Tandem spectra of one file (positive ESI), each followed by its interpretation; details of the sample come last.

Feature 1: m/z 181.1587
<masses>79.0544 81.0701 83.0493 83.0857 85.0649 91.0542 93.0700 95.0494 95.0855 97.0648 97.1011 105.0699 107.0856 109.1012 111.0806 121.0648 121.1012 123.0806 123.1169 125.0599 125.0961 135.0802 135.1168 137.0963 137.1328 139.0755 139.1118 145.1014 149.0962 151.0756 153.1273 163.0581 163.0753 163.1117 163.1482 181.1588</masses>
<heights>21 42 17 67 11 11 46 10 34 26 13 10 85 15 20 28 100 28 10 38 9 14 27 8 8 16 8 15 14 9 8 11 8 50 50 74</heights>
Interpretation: Assigned ions: 121.1012 C9H13+, 107.0856 C8H11+. Ion formula C12H21O+; adduct and structure open. (p = 1.00). RT = 9.2 min

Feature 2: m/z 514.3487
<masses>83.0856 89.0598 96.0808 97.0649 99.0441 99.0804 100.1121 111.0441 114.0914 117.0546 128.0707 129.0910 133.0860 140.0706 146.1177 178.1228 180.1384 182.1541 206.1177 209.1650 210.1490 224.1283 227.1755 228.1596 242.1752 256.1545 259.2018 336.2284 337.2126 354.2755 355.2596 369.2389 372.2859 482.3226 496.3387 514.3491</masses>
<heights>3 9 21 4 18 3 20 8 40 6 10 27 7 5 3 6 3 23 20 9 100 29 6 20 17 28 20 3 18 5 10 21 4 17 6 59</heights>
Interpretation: Ion C26H48N3O7+, likely [M+H]+ of C26H47N3O7; structure open. Class: Fatty Acyls. (p = 1.00). RT = 6.7 min.
Ranked candidates for C26H47N3O7 [M+H]+: COC(=O)CCCCCNC(=O)CCCCCNC(=O)CCCCCNC(=O)CCCCC(=O)OC: 0.46; none of these: 0.54

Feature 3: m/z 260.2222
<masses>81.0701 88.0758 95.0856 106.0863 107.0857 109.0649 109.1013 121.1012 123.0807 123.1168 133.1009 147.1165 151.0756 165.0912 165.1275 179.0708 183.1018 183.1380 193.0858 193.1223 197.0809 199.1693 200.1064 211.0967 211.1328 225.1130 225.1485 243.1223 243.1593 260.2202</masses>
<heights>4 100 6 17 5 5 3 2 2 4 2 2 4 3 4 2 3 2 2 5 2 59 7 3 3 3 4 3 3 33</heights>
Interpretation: Fragments: 199.1693 C12H23O2+, 106.0863 C4H12NO2+, 88.0758 C4H10NO+. Ion C14H30NO3+, likely [M+H]+ of C14H29NO3; structure open. Class: Fatty Acyls. (p = 0.92). RT = 7.6 min.
Ranked candidates for C14H29NO3 [M+H]+: N,N-bis(2-hydroxyethyl)decanamide, CCCCCCCCCC(=O)N(CCO)CCO: 0.37; 2-(2-hydroxyethylamino)ethyl decanoate, CCCCCCCCCC(=O)OCCNCCO: 0.08; none of these: 0.55

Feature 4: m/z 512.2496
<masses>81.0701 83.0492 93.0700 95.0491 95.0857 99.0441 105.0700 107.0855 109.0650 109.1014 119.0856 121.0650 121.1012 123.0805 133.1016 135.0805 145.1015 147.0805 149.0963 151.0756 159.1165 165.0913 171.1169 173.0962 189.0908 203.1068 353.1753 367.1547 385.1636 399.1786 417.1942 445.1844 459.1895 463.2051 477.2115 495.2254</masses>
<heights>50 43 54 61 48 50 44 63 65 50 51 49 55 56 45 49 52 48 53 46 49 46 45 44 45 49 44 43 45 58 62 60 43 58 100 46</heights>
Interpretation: Assigned ions: 477.2115 C25H33O9+, 109.0650 C7H9O+. Ion C25H38NO10+, likely [M+NH4]+ of C25H34O10; structure open. (p = 0.94). RT = 7.8 min

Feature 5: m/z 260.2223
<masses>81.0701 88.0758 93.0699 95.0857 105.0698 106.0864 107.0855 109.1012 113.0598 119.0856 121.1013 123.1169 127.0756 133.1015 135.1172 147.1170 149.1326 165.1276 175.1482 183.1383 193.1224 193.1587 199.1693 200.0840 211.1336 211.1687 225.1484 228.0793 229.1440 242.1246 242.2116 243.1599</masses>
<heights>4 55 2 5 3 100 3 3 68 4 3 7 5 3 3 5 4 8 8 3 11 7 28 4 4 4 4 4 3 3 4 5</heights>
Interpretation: Main product ions: 113.0598 C6H9O2+, 106.0864 C4H12NO2+. Ion formula C14H30NO3+; adduct and structure open. Class: Fatty Acyls. (p = 1.00). RT = 8.5 min

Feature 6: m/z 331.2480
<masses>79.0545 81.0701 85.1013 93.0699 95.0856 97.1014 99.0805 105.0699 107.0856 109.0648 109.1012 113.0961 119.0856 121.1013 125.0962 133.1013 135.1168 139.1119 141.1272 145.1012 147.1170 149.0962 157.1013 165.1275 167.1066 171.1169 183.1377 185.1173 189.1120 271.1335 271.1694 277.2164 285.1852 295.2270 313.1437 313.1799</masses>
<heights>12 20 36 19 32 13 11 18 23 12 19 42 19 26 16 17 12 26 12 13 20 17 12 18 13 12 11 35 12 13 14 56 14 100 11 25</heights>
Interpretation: Assigned ions: 295.2270 C18H31O3+, 277.2164 C18H29O2+. Ion C18H35O5+, likely [M+H]+ of C18H34O5; structure open. (p = 0.94). RT = 8.4 min

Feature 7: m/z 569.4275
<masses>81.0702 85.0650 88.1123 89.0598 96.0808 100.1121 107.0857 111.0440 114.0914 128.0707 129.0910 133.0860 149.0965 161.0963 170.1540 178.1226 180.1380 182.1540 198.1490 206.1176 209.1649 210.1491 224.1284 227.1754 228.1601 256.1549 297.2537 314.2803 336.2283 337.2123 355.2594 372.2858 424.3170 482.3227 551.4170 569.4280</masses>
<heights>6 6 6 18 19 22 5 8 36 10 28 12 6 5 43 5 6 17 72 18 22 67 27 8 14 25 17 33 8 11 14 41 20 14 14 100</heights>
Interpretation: Ion C30H57N4O6+, likely [M+H]+ of C30H56N4O6; structure open. Class: Fatty Acyls. (p = 0.99). RT = 7.5 min

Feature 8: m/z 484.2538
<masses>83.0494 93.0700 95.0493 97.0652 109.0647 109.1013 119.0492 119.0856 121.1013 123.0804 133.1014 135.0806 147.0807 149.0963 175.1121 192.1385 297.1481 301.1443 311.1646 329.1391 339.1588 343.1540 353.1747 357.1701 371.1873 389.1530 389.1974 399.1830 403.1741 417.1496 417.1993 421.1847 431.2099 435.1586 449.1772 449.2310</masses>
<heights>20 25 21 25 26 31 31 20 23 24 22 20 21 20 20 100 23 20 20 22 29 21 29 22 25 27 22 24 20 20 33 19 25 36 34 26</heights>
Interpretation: Assigned ions: 192.1385 C12H18NO+, 119.0492 C8H7O+. Ion formula C24H38NO9+; adduct and structure open. (p = 0.97). RT = 7.9 min

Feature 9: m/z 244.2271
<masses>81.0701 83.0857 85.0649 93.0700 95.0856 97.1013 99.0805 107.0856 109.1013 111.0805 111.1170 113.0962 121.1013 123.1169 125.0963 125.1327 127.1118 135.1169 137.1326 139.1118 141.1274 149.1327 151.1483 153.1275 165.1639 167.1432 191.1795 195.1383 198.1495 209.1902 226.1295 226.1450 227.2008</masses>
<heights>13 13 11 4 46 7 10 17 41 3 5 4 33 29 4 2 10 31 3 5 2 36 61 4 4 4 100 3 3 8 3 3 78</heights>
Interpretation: Main product ions: 227.2008 C14H27O2+, 191.1795 C14H23+, 151.1483 C11H19+, 149.1327 C11H17+, 109.1013 C8H13+, 95.0856 C7H11+. Ion formula C14H30NO2+; adduct and structure open. (p = 1.00). RT = 9.8 min

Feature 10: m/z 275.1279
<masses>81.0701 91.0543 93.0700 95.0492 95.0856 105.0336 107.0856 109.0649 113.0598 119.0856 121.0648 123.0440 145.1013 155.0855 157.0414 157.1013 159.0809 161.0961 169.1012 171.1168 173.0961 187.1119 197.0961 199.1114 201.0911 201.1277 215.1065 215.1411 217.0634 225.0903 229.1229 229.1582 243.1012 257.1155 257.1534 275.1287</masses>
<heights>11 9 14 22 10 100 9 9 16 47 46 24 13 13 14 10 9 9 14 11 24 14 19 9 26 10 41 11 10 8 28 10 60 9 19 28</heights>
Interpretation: Fragment formulas: 243.1012 C15H15O3+, 105.0336 C7H5O+. Ion formula C16H19O4+; adduct and structure open. (p = 1.00). RT = 9.0 min

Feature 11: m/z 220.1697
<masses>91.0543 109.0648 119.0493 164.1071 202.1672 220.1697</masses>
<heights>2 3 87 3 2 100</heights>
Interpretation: Ion formula C14H22NO+; adduct and structure open. Class: Benzene and substituted derivatives. (p = 1.00). RT = 9.7 min

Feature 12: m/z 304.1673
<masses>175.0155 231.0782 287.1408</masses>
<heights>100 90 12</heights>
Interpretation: Main product ions: 287.1408 C14H24O4P+, 231.0782 C10H16O4P+, 175.0155 C6H8O4P+. Ion C14H27NO4P+, likely [M+NH4]+ of C14H23O4P; structure open. (p = 0.97). RT = 8.1 min.
Ranked candidates for C14H23O4P [M+NH4]+: dibutyl phenyl phosphate, CCCCOP(=O)(OCCCC)Oc1ccccc1: 0.10; (2,4-ditert-butylphenyl) dihydrogen phosphate, CC(C)(C)c1ccc(OP(=O)(O)O)c(C(C)(C)C)c1: 0.09; (3,5-ditert-butylphenyl) dihydrogen phosphate, CC(C)(C)c1cc(OP(=O)(O)O)cc(C(C)(C)C)c1: 0.05; none of these: 0.76

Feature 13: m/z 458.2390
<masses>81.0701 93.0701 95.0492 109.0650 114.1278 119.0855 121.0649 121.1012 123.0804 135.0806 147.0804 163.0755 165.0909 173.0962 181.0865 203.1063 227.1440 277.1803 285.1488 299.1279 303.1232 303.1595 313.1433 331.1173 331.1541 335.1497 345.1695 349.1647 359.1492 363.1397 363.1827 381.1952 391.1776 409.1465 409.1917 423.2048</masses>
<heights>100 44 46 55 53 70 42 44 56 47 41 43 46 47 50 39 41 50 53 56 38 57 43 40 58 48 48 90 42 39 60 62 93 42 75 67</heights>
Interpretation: Fragments: 349.1647 C19H25O6+, 81.0701 C6H9+. Ion formula C22H36NO9+; adduct and structure open. (p = 0.99). RT = 8.1 min

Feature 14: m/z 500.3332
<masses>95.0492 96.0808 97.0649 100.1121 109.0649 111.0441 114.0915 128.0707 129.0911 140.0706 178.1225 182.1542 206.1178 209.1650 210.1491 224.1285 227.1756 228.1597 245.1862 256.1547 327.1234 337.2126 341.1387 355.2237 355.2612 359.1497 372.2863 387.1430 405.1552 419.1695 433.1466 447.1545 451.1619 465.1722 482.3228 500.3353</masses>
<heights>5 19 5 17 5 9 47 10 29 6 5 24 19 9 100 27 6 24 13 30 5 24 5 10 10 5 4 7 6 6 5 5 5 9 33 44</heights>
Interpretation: Assigned ions: 210.1491 C12H20NO2+, 114.0915 C6H12NO+. Ion C25H46N3O7+, likely [M+H]+ of C25H45N3O7; structure open. (p = 0.97). RT = 5.8 min

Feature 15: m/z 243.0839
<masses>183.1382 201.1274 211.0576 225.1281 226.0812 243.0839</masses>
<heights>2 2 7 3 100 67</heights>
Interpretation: Ion C15H15OS+, likely [M+H]+ of C15H14OS; structure open. (p = 0.90). RT = 9.1 min.
Ranked candidates for C15H14OS [M+H]+: 9,9-dimethylthioxanthene 10-oxide, CC1(C)c2ccccc2S(=O)c2ccccc21: 0.10; 2,7-dimethyl-9H-thioxanthene 10-oxide, Cc1ccc2c(c1)Cc1cc(C)ccc1S2=O: 0.07; 2-ethyl-8-methyldibenzothiophene 5-oxide, CCc1ccc2c(c1)-c1cc(C)ccc1S2=O: 0.04; 1,2-dimethyl-9H-thioxanthene 10-oxide, Cc1ccc2c(c1C)Cc1ccccc1S2=O: 0.04; none of these: 0.75

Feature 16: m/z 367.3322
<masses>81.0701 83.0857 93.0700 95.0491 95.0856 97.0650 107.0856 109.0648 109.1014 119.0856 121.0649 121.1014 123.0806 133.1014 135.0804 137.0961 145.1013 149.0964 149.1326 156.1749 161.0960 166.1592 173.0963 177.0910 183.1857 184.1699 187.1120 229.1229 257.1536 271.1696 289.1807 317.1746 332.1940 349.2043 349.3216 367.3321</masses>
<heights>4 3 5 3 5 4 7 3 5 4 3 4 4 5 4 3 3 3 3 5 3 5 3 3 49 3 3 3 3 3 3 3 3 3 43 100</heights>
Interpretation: Fragment formulas: 349.3216 C22H41N2O+, 183.1857 C11H23N2+. Ion formula probably C22H43N2O2+. (p = 0.90). RT = 9.5 min

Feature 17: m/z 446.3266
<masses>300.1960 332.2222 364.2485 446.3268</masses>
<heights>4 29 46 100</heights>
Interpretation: Peaks explained: 364.2485 C21H34NO4+, 332.2222 C20H30NO3+, 300.1960 C19H26NO2+. Ion formula C27H44NO4+; adduct and structure open. (p = 0.97). RT = 9.2 min

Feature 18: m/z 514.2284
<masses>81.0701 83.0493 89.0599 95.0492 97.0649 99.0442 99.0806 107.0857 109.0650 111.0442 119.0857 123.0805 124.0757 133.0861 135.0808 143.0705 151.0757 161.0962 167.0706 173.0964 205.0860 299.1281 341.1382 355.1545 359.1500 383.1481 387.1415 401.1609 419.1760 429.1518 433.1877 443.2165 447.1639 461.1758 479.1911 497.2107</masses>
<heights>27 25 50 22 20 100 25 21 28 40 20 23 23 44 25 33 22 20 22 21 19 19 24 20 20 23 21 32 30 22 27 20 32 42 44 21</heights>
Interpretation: Assigned ions: 479.1911 C24H31O10+, 143.0705 C7H11O3+, 133.0861 C6H13O3+, 111.0442 C6H7O2+, 99.0442 C5H7O2+, 89.0599 C4H9O2+. Ion formula C24H36NO11+; adduct and structure open. (p = 0.96). RT = 6.4 min

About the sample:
Source given for the study: environmental samples
Instrument: Q Exactive
Study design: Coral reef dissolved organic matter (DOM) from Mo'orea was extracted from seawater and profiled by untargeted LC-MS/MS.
Material: seawater DOM (PPL extract)
Setting: coral reef, Mo'orea
Method: Q Exactive LC-MS/MS, PPL extract
Title: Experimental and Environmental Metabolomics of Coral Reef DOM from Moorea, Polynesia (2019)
